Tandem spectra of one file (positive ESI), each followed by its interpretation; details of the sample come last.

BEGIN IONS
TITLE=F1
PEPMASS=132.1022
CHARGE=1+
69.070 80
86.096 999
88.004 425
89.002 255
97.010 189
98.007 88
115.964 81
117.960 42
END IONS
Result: C6H14NO2+; most likely C6H13NO2 as [M+H]+. No structure assigned. Class: Carboxylic acids and derivatives. Estimated probability 1.00. Retention time: 6.3 min.
Assigned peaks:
  69.070: C5H9+ (CH5NO2 lost)
  86.096: C5H12N+ (CH2O2 lost)
Ranked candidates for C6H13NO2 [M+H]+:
  13% Leucine, CC(C)CC(N)C(=O)O
  6% Isoleucine, CCC(C)C(N)C(=O)O
  4% Norleucine, CCCCC(N)C(=O)O
  77% none of these

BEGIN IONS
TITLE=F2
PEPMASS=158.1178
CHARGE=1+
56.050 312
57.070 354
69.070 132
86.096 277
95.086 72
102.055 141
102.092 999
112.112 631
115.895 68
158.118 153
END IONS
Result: C8H16NO2+; most likely C8H15NO2 as [M+H]+. No structure assigned. Estimated probability 0.90. Retention time: 6.3 min.
Assigned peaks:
  56.050: C3H6N+
  57.070: C4H9+
  69.070: C5H9+ (C3H7NO2 lost)
  86.096: C5H12N+ (C3H4O2 lost)
  95.086: C7H11+ (CH5NO2 lost)
  102.055: C4H8NO2+ (C4H8 lost)
  102.092: C5H12NO+ (C3H4O lost)
  112.112: C7H14N+ (CH2O2 lost)
  158.118: precursor

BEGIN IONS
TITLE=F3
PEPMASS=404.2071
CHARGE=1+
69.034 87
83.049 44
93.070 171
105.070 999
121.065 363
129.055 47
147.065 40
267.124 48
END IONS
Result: C22H30NO6+; most likely C22H26O6 as [M+NH4]+. No structure assigned. Estimated probability 0.97. Retention time: 6.3 min.
Assigned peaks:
  69.034: C4H5O+
  83.049: C5H7O+
  93.070: C7H9+
  105.070: C8H9+
  121.065: C8H9O+
  129.055: C6H9O3+
  147.065: C6H11O4+
Ranked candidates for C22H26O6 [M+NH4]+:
  47% Cc1ccc(C2OC3COC(c4ccc(C)cc4)OC3C(C(O)CO)O2)cc1
  9% Cc1ccc(C2OCC(C(O)C(O)C3COC(c4ccc(C)cc4)O3)O2)cc1
  4% Cc1ccccc1C1OC2COC(c3ccccc3C)OC2C(C(O)CO)O1
  3% Cc1ccc(C2OCC(C3OC(c4ccc(C)cc4)OC3C(O)CO)O2)cc1
  37% none of these

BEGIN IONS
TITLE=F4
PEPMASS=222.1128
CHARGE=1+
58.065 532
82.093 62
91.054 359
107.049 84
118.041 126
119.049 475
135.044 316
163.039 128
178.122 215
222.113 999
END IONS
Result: Ion formula C12H16NO3+; adduct and structure open. Estimated probability 1.00. Retention time: 6.4 min.
Assigned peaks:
  58.065: C3H8N+
  91.054: C7H7+
  107.049: C7H7O+
  118.041: C8H6O+•
  119.049: C8H7O+
  135.044: C8H7O2+ (C4H9NO lost)
  163.039: C9H7O3+ (C3H9N lost)
  178.122: C11H16NO+ (CO2 lost)
  222.113: precursor

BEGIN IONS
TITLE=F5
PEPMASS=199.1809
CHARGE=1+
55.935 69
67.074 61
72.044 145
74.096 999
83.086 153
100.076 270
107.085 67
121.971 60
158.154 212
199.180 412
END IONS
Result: C11H23N2O+; most likely C11H22N2O as [M+H]+. No structure assigned. Class: Organic carbonic acids and derivatives. Estimated probability 0.94. Retention time: 6.4 min.
Assigned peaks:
  72.044: C3H6NO+
  74.096: C4H12N+
  83.086: C6H11+
  100.076: C5H10NO+ (C6H13N lost)
  107.085: C8H11+ (C3H12N2O lost)
  158.154: C9H20NO+ (C2H3N lost)
  199.180: precursor
Ranked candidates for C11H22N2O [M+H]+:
  30% 3-cyclohexyl-1,1-diethylurea, CCN(CC)C(=O)NC1CCCCC1
  70% none of these

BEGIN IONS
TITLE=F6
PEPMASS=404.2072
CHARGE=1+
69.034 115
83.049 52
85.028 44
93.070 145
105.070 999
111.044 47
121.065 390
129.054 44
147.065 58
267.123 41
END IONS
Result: C22H30NO6+; most likely C22H26O6 as [M+NH4]+. No structure assigned. Estimated probability 0.98. Retention time: 6.4 min.
Assigned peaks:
  69.034: C4H5O+
  83.049: C5H7O+
  85.028: C4H5O2+
  93.070: C7H9+
  105.070: C8H9+
  111.044: C6H7O2+
  121.065: C8H9O+
  129.054: C6H9O3+
  147.065: C6H11O4+
  267.123: C14H19O5+
Ranked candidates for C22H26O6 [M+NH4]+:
  47% Cc1ccc(C2OC3COC(c4ccc(C)cc4)OC3C(C(O)CO)O2)cc1
  9% Cc1ccc(C2OCC(C(O)C(O)C3COC(c4ccc(C)cc4)O3)O2)cc1
  4% Cc1ccccc1C1OC2COC(c3ccccc3C)OC2C(C(O)CO)O1
  3% Cc1ccc(C2OCC(C3OC(c4ccc(C)cc4)OC3C(O)CO)O2)cc1
  37% none of these

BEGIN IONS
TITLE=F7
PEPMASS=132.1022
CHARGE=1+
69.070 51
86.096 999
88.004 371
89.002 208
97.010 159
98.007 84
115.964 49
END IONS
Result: C6H14NO2+; most likely C6H13NO2 as [M+H]+. No structure assigned. Class: Carboxylic acids and derivatives. Estimated probability 1.00. Retention time: 6.4 min.
Assigned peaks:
  69.070: C5H9+ (CH5NO2 lost)
  86.096: C5H12N+ (CH2O2 lost)
Ranked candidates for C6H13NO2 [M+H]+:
  13% Leucine, CC(C)CC(N)C(=O)O
  6% Isoleucine, CCC(C)C(N)C(=O)O
  4% Norleucine, CCCCC(N)C(=O)O
  77% none of these

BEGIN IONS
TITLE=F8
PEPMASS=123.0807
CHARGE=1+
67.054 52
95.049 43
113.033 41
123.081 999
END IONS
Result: Ion formula C8H11O+; adduct and structure open. Estimated probability 0.93. Retention time: 6.4 min.
Assigned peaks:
  67.054: C5H7+ (C3H4O lost)
  95.049: C6H7O+ (C2H4 lost)
  123.081: precursor
Ranked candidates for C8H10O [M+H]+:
  28% 3-but-2-en-2-ylfuran, CC=C(C)c1ccoc1
  4% 3-propa-1,2-dienoxycyclopentene, C=C=COC1C=CCC1
  4% 1-prop-2-ynoxypenta-1,3-diene, C#CCOC=CC=CC
  64% none of these

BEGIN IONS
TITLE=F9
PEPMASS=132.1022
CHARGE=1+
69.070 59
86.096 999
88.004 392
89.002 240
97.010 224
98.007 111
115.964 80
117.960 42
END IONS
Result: C6H14NO2+; most likely C6H13NO2 as [M+H]+. No structure assigned. Class: Carboxylic acids and derivatives. Estimated probability 1.00. Retention time: 6.5 min.
Assigned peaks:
  69.070: C5H9+ (CH5NO2 lost)
  86.096: C5H12N+ (CH2O2 lost)
Ranked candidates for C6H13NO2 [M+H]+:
  13% Leucine, CC(C)CC(N)C(=O)O
  6% Isoleucine, CCC(C)C(N)C(=O)O
  4% Norleucine, CCCCC(N)C(=O)O
  77% none of these

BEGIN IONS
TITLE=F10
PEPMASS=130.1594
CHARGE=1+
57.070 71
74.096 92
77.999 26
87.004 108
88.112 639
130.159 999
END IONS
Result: Ion formula C8H20N+; adduct and structure open. Class: Organonitrogen compounds. Estimated probability 1.00. Retention time: 6.5 min.
Assigned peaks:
  57.070: C4H9+ (C4H11N lost)
  74.096: C4H12N+ (C4H8 lost)
  88.112: C5H14N+ (C3H6 lost)
  130.159: precursor

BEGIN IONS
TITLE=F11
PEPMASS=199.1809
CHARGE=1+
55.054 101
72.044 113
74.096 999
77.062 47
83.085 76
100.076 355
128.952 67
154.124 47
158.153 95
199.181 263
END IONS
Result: C11H23N2O+; most likely C11H22N2O as [M+H]+. No structure assigned. Class: Organic carbonic acids and derivatives. Estimated probability 0.93. Retention time: 6.5 min.
Assigned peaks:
  55.054: C4H7+
  72.044: C3H6NO+
  74.096: C4H12N+
  83.085: C6H11+
  100.076: C5H10NO+ (C6H13N lost)
  158.153: C9H20NO+ (C2H3N lost)
  199.181: precursor
Ranked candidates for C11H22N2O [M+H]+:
  20% 3-cyclohexyl-1,1-diethylurea, CCN(CC)C(=O)NC1CCCCC1
  80% none of these

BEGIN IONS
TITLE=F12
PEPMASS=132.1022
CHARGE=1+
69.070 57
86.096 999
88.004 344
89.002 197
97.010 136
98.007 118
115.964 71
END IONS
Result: C6H14NO2+; most likely C6H13NO2 as [M+H]+. No structure assigned. Class: Carboxylic acids and derivatives. Estimated probability 1.00. Retention time: 6.5 min.
Assigned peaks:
  69.070: C5H9+ (CH5NO2 lost)
  86.096: C5H12N+ (CH2O2 lost)
Ranked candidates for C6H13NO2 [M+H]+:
  13% Leucine, CC(C)CC(N)C(=O)O
  6% Isoleucine, CCC(C)C(N)C(=O)O
  4% Norleucine, CCCCC(N)C(=O)O
  77% none of these

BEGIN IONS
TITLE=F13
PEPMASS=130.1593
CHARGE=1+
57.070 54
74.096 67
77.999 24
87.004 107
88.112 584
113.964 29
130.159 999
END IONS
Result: Ion formula C8H20N+; adduct and structure open. Class: Organonitrogen compounds. Possibly formed in the source. Estimated probability 1.00. Retention time: 6.5 min.
Assigned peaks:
  57.070: C4H9+ (C4H11N lost)
  74.096: C4H12N+ (C4H8 lost)
  88.112: C5H14N+ (C3H6 lost)
  130.159: precursor

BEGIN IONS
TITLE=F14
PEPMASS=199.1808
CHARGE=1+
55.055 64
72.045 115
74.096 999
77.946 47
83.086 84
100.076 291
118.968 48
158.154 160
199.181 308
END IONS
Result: C11H23N2O+; most likely C11H22N2O as [M+H]+. No structure assigned. Class: Organic carbonic acids and derivatives. Estimated probability 0.95. Retention time: 6.6 min.
Assigned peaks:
  55.055: C4H7+
  72.045: C3H6NO+
  74.096: C4H12N+
  83.086: C6H11+
  100.076: C5H10NO+ (C6H13N lost)
  158.154: C9H20NO+ (C2H3N lost)
  199.181: precursor
Ranked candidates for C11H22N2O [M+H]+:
  20% 3-cyclohexyl-1,1-diethylurea, CCN(CC)C(=O)NC1CCCCC1
  80% none of these

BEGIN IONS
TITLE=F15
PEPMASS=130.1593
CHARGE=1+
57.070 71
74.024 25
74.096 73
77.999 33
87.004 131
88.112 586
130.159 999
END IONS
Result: Ion formula C8H20N+; adduct and structure open. Class: Organonitrogen compounds. Possibly formed in the source. Estimated probability 1.00. Retention time: 6.6 min.
Assigned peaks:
  57.070: C4H9+ (C4H11N lost)
  74.096: C4H12N+ (C4H8 lost)
  88.112: C5H14N+ (C3H6 lost)
  130.159: precursor

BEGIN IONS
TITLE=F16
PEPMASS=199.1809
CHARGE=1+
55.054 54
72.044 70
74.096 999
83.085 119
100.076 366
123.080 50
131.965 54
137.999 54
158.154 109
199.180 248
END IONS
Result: C11H23N2O+; most likely C11H22N2O as [M+H]+. No structure assigned. Class: Organic carbonic acids and derivatives. Estimated probability 0.94. Retention time: 6.6 min.
Assigned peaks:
  55.054: C4H7+
  72.044: C3H6NO+
  74.096: C4H12N+
  83.085: C6H11+
  100.076: C5H10NO+ (C6H13N lost)
  158.154: C9H20NO+ (C2H3N lost)
  199.180: precursor
Ranked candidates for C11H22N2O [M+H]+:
  20% 3-cyclohexyl-1,1-diethylurea, CCN(CC)C(=O)NC1CCCCC1
  80% none of these

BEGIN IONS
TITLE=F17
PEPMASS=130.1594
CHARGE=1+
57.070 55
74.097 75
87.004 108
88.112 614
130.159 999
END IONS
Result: Ion formula C8H20N+; adduct and structure open. Class: Organonitrogen compounds. Possibly formed in the source. Estimated probability 1.00. Retention time: 6.6 min.
Assigned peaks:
  57.070: C4H9+ (C4H11N lost)
  74.097: C4H12N+ (C4H8 lost)
  88.112: C5H14N+ (C3H6 lost)
  130.159: precursor

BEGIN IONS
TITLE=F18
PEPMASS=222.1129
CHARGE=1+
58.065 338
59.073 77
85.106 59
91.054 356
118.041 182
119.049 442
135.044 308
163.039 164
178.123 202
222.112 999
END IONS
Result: Ion formula C12H16NO3+; adduct and structure open. Estimated probability 1.00. Retention time: 6.7 min.
Assigned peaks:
  58.065: C3H8N+
  91.054: C7H7+
  118.041: C8H6O+•
  119.049: C8H7O+
  135.044: C8H7O2+ (C4H9NO lost)
  163.039: C9H7O3+ (C3H9N lost)
  178.123: C11H16NO+ (CO2 lost)
  222.112: precursor

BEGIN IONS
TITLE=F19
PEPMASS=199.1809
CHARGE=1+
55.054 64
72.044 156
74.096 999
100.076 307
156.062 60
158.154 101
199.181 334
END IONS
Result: C11H23N2O+; most likely C11H22N2O as [M+H]+. No structure assigned. Class: Organic carbonic acids and derivatives. Estimated probability 0.95. Retention time: 6.7 min.
Assigned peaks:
  55.054: C4H7+
  72.044: C3H6NO+
  74.096: C4H12N+
  100.076: C5H10NO+ (C6H13N lost)
  158.154: C9H20NO+ (C2H3N lost)
  199.181: precursor
Ranked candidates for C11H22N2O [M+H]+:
  20% 3-cyclohexyl-1,1-diethylurea, CCN(CC)C(=O)NC1CCCCC1
  80% none of these

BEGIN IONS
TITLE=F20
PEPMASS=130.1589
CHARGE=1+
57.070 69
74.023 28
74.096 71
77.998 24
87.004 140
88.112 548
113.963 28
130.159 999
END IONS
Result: Ion formula C8H20N+; adduct and structure open. Class: Organonitrogen compounds. Possibly formed in the source. Estimated probability 1.00. Retention time: 6.7 min.
Assigned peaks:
  57.070: C4H9+ (C4H11N lost)
  74.096: C4H12N+ (C4H8 lost)
  88.112: C5H14N+ (C3H6 lost)
  130.159: precursor

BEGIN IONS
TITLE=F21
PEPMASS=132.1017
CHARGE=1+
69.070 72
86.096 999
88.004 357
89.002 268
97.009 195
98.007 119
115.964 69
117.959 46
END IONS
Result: C6H14NO2+; most likely C6H13NO2 as [M+H]+. No structure assigned. Class: Carboxylic acids and derivatives. Estimated probability 1.00. Retention time: 6.7 min.
Assigned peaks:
  69.070: C5H9+ (CH5NO2 lost)
  86.096: C5H12N+ (CH2O2 lost)
Ranked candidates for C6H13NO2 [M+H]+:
  13% Leucine, CC(C)CC(N)C(=O)O
  6% Isoleucine, CCC(C)C(N)C(=O)O
  4% Norleucine, CCCCC(N)C(=O)O
  77% none of these

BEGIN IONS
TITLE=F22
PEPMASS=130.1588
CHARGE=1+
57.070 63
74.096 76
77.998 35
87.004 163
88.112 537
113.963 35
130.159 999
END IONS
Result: Ion formula C8H20N+; adduct and structure open. Class: Organonitrogen compounds. Possibly formed in the source. Estimated probability 1.00. Retention time: 6.8 min.
Assigned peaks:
  57.070: C4H9+ (C4H11N lost)
  74.096: C4H12N+ (C4H8 lost)
  88.112: C5H14N+ (C3H6 lost)
  130.159: precursor

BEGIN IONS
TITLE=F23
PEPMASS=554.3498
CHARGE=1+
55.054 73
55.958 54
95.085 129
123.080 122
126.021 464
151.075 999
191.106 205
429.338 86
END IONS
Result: C30H52NO6S+; most likely C30H51NO6S as [M+H]+. No structure assigned. Class: Prenol lipids. Estimated probability 0.95. Retention time: 6.8 min.
Assigned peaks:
  55.054: C4H7+
  95.085: C7H11+
  123.080: C8H11O+
  126.021: C2H8NO3S+
  151.075: C9H11O2+
  191.106: C12H15O2+
  429.338: C25H49O3S+
Ranked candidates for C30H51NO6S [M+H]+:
  21% Cc1c(O)cc2c(c1C)OC(C)(CCCC(C)CCCC(C)CCCC(C)C(=O)NCCS(=O)(=O)O)CC2 (in silico)
  79% none of these

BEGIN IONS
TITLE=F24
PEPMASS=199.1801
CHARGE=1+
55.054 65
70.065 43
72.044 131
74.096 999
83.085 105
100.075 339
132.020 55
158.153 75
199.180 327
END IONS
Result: C11H23N2O+; most likely C11H22N2O as [M+H]+. No structure assigned. Class: Organic carbonic acids and derivatives. Estimated probability 0.95. Retention time: 6.8 min.
Assigned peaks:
  55.054: C4H7+
  70.065: C4H8N+
  72.044: C3H6NO+
  74.096: C4H12N+
  83.085: C6H11+
  100.075: C5H10NO+ (C6H13N lost)
  158.153: C9H20NO+ (C2H3N lost)
  199.180: precursor
Ranked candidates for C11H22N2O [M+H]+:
  20% 3-cyclohexyl-1,1-diethylurea, CCN(CC)C(=O)NC1CCCCC1
  80% none of these

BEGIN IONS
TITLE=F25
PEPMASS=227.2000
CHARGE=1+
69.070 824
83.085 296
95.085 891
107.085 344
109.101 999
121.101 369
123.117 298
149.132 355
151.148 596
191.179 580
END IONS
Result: C14H27O2+; most likely C14H26O2 as [M+H]+. No structure assigned. Estimated probability 0.93. Retention time: 6.8 min.
Assigned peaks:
  69.070: C5H9+
  83.085: C6H11+
  95.085: C7H11+
  107.085: C8H11+
  109.101: C8H13+
  121.101: C9H13+
  123.117: C9H15+
  149.132: C11H17+ (C3H10O2 lost)
  151.148: C11H19+ (C3H8O2 lost)
  191.179: C14H23+ (2 H2O lost)

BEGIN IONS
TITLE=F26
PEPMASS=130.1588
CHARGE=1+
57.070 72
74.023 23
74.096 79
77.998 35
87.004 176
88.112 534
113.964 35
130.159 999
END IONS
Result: Ion formula C8H20N+; adduct and structure open. Class: Organonitrogen compounds. Possibly formed in the source. Estimated probability 1.00. Retention time: 6.8 min.
Assigned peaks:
  57.070: C4H9+ (C4H11N lost)
  74.096: C4H12N+ (C4H8 lost)
  88.112: C5H14N+ (C3H6 lost)
  130.159: precursor

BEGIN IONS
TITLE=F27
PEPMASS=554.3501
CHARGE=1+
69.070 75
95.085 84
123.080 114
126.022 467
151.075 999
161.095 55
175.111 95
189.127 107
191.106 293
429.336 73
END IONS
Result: C30H52NO6S+; most likely C30H51NO6S as [M+H]+. No structure assigned. Class: Prenol lipids. Estimated probability 0.95. Retention time: 6.8 min.
Assigned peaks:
  69.070: C5H9+
  95.085: C7H11+
  123.080: C8H11O+
  126.022: C2H8NO3S+
  151.075: C9H11O2+
  161.095: C11H13O+
  175.111: C12H15O+
  189.127: C13H17O+
  191.106: C12H15O2+
  429.336: C28H45O3+
Ranked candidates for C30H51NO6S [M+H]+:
  20% Cc1c(O)cc2c(c1C)OC(C)(CCCC(C)CCCC(C)CCCC(C)C(=O)NCCS(=O)(=O)O)CC2 (in silico)
  80% none of these

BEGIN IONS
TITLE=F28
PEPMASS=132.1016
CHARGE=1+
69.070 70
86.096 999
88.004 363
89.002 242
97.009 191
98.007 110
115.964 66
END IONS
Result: C6H14NO2+; most likely C6H13NO2 as [M+H]+. No structure assigned. Class: Carboxylic acids and derivatives. Estimated probability 1.00. Retention time: 6.9 min.
Assigned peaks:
  69.070: C5H9+ (CH5NO2 lost)
  86.096: C5H12N+ (CH2O2 lost)
Ranked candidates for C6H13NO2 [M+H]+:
  13% Leucine, CC(C)CC(N)C(=O)O
  6% Isoleucine, CCC(C)C(N)C(=O)O
  4% Norleucine, CCCCC(N)C(=O)O
  77% none of these

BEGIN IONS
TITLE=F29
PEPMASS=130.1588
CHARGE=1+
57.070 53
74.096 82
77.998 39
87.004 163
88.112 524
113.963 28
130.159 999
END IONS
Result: Ion formula C8H20N+; adduct and structure open. Class: Organonitrogen compounds. Possibly formed in the source. Estimated probability 1.00. Retention time: 6.9 min.
Assigned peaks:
  57.070: C4H9+ (C4H11N lost)
  74.096: C4H12N+ (C4H8 lost)
  88.112: C5H14N+ (C3H6 lost)
  130.159: precursor

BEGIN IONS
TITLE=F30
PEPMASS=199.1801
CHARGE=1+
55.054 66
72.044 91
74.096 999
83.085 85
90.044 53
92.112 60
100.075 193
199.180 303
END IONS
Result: C11H23N2O+; most likely C11H22N2O as [M+H]+. No structure assigned. Class: Organic carbonic acids and derivatives. Estimated probability 0.96. Retention time: 6.9 min.
Assigned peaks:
  55.054: C4H7+
  72.044: C3H6NO+
  74.096: C4H12N+
  83.085: C6H11+
  100.075: C5H10NO+ (C6H13N lost)
  199.180: precursor
Ranked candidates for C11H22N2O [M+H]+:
  20% 3-cyclohexyl-1,1-diethylurea, CCN(CC)C(=O)NC1CCCCC1
  80% none of these

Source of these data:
Mass spectrometer: Q Exactive
This injection: run type: blank
Title: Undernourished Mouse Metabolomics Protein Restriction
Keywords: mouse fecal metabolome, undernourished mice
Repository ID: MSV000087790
